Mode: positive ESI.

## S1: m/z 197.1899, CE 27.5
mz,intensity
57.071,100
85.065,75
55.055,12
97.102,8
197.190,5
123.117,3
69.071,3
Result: The ion is C13H25O+. (p = 0.94).
Peak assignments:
- 55.055: C4H7+
- 57.071: C4H9+
- 85.065: C5H9O+
- 97.102: C7H13+
- 197.190: precursor

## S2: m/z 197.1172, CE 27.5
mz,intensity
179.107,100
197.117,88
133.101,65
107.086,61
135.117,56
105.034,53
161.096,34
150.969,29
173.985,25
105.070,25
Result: Tentative: Loliolide (C11H16O3, [M+H]+), C1C(O)CC2(C)OC(=O)C=C2C1(C)C, or a close isomer.
Peak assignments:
- 105.070: C8H9+ (C3H8O3 lost)
- 107.086: C8H11+ (C3H6O3 lost)
- 133.101: C10H13+ (CH2O2 + H2O lost)
- 135.117: C10H15+ (CH2O3 lost)
- 161.096: C11H13O+ (2 H2O lost)
- 179.107: C11H15O2+ (H2O lost)
- 197.117: precursor

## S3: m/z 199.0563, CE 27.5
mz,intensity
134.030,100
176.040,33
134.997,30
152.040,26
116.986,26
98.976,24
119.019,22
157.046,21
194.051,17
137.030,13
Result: Unassigned.

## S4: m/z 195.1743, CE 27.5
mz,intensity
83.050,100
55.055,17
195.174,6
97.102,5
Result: The ion is C13H23O+. (p = 0.96).
Peak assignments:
- 55.055: C4H7+
- 83.050: C5H7O+
- 97.102: C7H13+ (C6H10O lost)
- 195.174: precursor
Candidates, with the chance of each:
- 1-Ethylhexyl tiglate, CC=C(C)C(=O)OC(CC)CCCCC as [M+H-H2O]+ (30%)
- 3-(2-methylideneheptyl)cyclopentan-1-one, C=C(CCCCC)CC1CCC(=O)C1 as [M+H]+ (6%)
- 3-[(E)-oct-1-enyl]cyclopentan-1-one, CCCCCCC=CC1CCC(=O)C1 as [M+H]+ (5%)
- other (59%)

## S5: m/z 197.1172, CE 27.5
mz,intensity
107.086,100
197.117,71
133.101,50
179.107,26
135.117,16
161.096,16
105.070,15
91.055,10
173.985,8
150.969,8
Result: Tentative: Loliolide (C11H16O3, [M+H]+), CC1(C)CC(O)CC2(C)OC(=O)C=C12, or a close isomer.
Peak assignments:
- 91.055: C7H7+
- 105.070: C8H9+ (C3H8O3 lost)
- 107.086: C8H11+ (C3H6O3 lost)
- 133.101: C10H13+ (CH2O2 + H2O lost)
- 135.117: C10H15+ (CH2O3 lost)
- 161.096: C11H13O+ (2 H2O lost)
- 179.107: C11H15O2+ (H2O lost)
- 197.117: precursor

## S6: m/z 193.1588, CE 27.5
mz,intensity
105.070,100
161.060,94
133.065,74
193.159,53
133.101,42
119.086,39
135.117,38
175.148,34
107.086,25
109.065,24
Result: The ion is C13H21O+. (p = 1.00).
Peak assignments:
- 105.070: C8H9+ (C5H12O lost)
- 107.086: C8H11+ (C5H10O lost)
- 109.065: C7H9O+ (C6H12 lost)
- 119.086: C9H11+ (C4H10O lost)
- 133.101: C10H13+ (C3H8O lost)
- 135.117: C10H15+ (C3H6O lost)
- 175.148: C13H19+ (H2O lost)
- 193.159: precursor

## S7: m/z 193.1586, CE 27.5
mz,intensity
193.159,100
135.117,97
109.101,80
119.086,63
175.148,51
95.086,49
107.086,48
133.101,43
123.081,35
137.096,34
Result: The ion is C13H21O+. (p = 1.00).
Peak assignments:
- 95.086: C7H11+ (C6H10O lost)
- 107.086: C8H11+ (C5H10O lost)
- 109.101: C8H13+ (C5H8O lost)
- 119.086: C9H11+ (C4H10O lost)
- 123.081: C8H11O+ (C5H10 lost)
- 133.101: C10H13+ (C3H8O lost)
- 135.117: C10H15+ (C3H6O lost)
- 137.096: C9H13O+ (C4H8 lost)
- 175.148: C13H19+ (H2O lost)
- 193.159: precursor
Candidates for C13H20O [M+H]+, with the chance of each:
- Ionone, CC(=O)C=CC1C(C)=CCCC1(C)C (12%)
- other (88%)

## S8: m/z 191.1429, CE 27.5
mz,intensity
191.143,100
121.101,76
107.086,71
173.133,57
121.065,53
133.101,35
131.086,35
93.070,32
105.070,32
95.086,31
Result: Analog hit: Dihydrojasmonic Acid | CCCCCC1C(=O)CCC1CC(=O)O | [M+H-2H2O]+ | delta +14.0157 | +CH2. Ion formula C13H19O+. Probably one more CH2 (methylated form or homolog); the site is not known. Treat the relationship as a lead only.
Peak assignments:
- 93.070: C7H9+ (C6H10O lost)
- 95.086: C7H11+ (C6H8O lost)
- 105.070: C8H9+ (C5H10O lost)
- 107.086: C8H11+ (C5H8O lost)
- 121.065: C8H9O+ (C5H10 lost)
- 121.101: C9H13+ (C4H6O lost)
- 131.086: C10H11+ (C3H8O lost)
- 133.101: C10H13+ (C3H6O lost)
- 173.133: C13H17+ (H2O lost)
- 191.143: precursor

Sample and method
Source given for the study: Vernicia fordii
MS platform: Q Exactive
Title: Reference metabolome of Vernicia fordii, several tissues, redundant spectra removed
